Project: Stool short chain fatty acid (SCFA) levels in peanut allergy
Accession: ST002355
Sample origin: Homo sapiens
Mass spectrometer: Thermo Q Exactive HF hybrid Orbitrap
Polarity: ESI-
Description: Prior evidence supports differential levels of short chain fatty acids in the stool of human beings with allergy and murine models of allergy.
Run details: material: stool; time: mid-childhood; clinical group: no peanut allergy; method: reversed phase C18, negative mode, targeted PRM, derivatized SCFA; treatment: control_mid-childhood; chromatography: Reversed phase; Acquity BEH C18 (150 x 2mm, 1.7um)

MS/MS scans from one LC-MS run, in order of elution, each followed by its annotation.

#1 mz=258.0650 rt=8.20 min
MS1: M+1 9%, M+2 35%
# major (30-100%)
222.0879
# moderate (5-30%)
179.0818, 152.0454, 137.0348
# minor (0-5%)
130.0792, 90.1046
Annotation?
Ion C10H13ClN3O3-, likely [M+Cl]- of C10H13N3O3; structure open. This ion alone may not settle the call.
Fragment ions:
  137.0348 C6H5N2O2-
  152.0454 C6H6N3O2-
  179.0818 C9H11N2O2-
  222.0879 C10H12N3O3-

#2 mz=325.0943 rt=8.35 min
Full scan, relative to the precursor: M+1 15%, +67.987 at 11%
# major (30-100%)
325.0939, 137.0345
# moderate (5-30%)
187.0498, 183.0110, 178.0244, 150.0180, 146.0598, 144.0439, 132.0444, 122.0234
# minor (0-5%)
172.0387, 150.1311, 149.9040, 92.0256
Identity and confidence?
Ion C16H13N4O4-, likely [M-H]- of C16H14N4O4; structure open.
Fragment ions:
  92.0256 C4H2N3-
  122.0234 C6H4NO2-
  132.0444 C8H6NO-
  137.0345 C6H5N2O2-
  144.0439 C7H4N4-•
  146.0598 C9H8NO-
  178.0244 C7H4N3O3-
  187.0498 C10H7N2O2-
  325.0939 C16H13N4O4- precursor

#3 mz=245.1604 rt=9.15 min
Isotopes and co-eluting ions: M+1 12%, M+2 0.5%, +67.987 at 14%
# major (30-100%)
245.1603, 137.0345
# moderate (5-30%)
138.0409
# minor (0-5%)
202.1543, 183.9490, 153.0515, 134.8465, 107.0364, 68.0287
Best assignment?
No annotation.

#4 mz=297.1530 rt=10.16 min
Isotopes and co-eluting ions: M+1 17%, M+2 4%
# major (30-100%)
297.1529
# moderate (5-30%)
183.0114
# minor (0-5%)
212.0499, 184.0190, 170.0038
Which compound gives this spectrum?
Ion C16H25O3S-, likely [M-H]- of C16H26O3S; structure open. Likely class: Benzene and substituted derivatives.
Ranked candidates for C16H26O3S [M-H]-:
  4-decan-3-ylbenzenesulfonic acid, CCCCCCCC(CC)c1ccc(S(=O)(=O)O)cc1 0.19
  4-decan-2-ylbenzenesulfonic acid, CCCCCCCCC(C)c1ccc(S(=O)(=O)O)cc1 0.07
  4-decylbenzenesulfonic acid, CCCCCCCCCCc1ccc(S(=O)(=O)O)cc1 0.05
  4-decan-5-ylbenzenesulfonic acid, CCCCCC(CCCC)c1ccc(S(=O)(=O)O)cc1 0.04
  C10-LAS, CCCCCCC(CCC)c1ccc(S(=O)(=O)O)cc1 0.04
  something else 0.61
Fragment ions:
  183.0114 C8H7O3S-
  297.1529 C16H25O3S- precursor

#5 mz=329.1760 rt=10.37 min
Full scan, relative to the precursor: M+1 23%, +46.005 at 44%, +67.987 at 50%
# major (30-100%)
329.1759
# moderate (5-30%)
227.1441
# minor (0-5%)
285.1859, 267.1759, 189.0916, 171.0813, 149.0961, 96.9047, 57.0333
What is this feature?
Ion C20H25O4-, likely [M-H]- of C20H26O4; structure open. Likely class: Prenol lipids.
Ranked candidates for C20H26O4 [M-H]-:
  15-Hydroxy-7-oxodehydroabietic acid, CC(C)(O)c1ccc2c(c1)C(=O)CC1C(C)(C(=O)O)CCCC21C 0.40
  something else 0.60
Fragment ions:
  149.0961 C10H13O-
  171.0813 C12H11O-
  189.0916 C12H13O2-
  227.1441 C16H19O-
  285.1859 C19H25O2-
  329.1759 C20H25O4- precursor

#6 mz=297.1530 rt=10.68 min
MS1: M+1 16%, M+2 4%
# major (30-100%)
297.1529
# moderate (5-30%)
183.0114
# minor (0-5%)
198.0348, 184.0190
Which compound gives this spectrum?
Ion C16H25O3S-, likely [M-H]- of C16H26O3S; structure open. Likely class: Benzene and substituted derivatives.
Ranked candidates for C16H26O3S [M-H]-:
  4-decan-3-ylbenzenesulfonic acid, CCCCCCCC(CC)c1ccc(S(=O)(=O)O)cc1 0.19
  4-decan-2-ylbenzenesulfonic acid, CCCCCCCCC(C)c1ccc(S(=O)(=O)O)cc1 0.07
  4-decylbenzenesulfonic acid, CCCCCCCCCCc1ccc(S(=O)(=O)O)cc1 0.05
  4-decan-5-ylbenzenesulfonic acid, CCCCCC(CCCC)c1ccc(S(=O)(=O)O)cc1 0.04
  C10-LAS, CCCCCCC(CCC)c1ccc(S(=O)(=O)O)cc1 0.04
  something else 0.61
Fragment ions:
  183.0114 C8H7O3S-
  198.0348 C9H10O3S-•
  297.1529 C16H25O3S- precursor

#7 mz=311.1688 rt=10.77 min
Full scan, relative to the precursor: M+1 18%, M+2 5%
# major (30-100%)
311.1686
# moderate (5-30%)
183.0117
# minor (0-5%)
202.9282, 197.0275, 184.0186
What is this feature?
Ion C17H27O3S-, likely [M-H]- of C17H28O3S; structure open. Likely class: Benzene and substituted derivatives.
Ranked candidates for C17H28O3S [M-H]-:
  4-undecylbenzenesulfonic acid, CCCCCCCCCCCc1ccc(S(=O)(=O)O)cc1 0.43
  something else 0.57
Fragment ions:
  183.0117 C8H7O3S-
  184.0186 C8H8O3S-•
  197.0275 C9H9O3S-
  311.1686 C17H27O3S- precursor

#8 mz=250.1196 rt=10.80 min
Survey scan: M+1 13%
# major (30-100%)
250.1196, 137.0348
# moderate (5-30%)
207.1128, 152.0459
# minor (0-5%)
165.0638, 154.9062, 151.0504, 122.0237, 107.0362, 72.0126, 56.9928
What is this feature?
Ion C12H16N3O3-, likely [M-H]- of C12H17N3O3; structure open. Likely class: Benzene and substituted derivatives.
Ranked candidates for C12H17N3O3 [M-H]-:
  CCCCCC(=O)NNc1ccc([N+](=O)[O-])cc1 (in silico) 0.17
  something else 0.83
Fragment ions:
  122.0237 C6H4NO2-
  137.0348 C6H5N2O2-
  151.0504 C7H7N2O2-
  152.0459 C6H6N3O2-
  207.1128 C11H15N2O2-
  250.1196 C12H16N3O3- precursor

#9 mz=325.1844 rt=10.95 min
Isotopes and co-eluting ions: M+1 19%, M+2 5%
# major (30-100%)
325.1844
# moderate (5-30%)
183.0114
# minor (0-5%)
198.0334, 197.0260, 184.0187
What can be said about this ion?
Ion C18H29O3S-, likely [M-H]- of C18H30O3S; structure open. Likely class: Benzene and substituted derivatives.
Ranked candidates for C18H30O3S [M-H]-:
  4-dodecan-3-ylbenzenesulfonic acid, CCCCCCCCCC(CC)c1ccc(S(=O)(=O)O)cc1 0.17
  4-dodecan-6-ylbenzenesulfonic acid, CCCCCCC(CCCCC)c1ccc(S(=O)(=O)O)cc1 0.12
  4-dodecan-2-ylbenzenesulfonic acid, CCCCCCCCCCC(C)c1ccc(S(=O)(=O)O)cc1 0.06
  Dodecylbenzenesulfonic acid, CCCCCCCCCCCCc1ccc(S(=O)(=O)O)cc1 0.05
  something else 0.60
Fragment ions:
  183.0114 C8H7O3S-
  184.0187 C8H8O3S-•
  325.1844 C18H29O3S- precursor
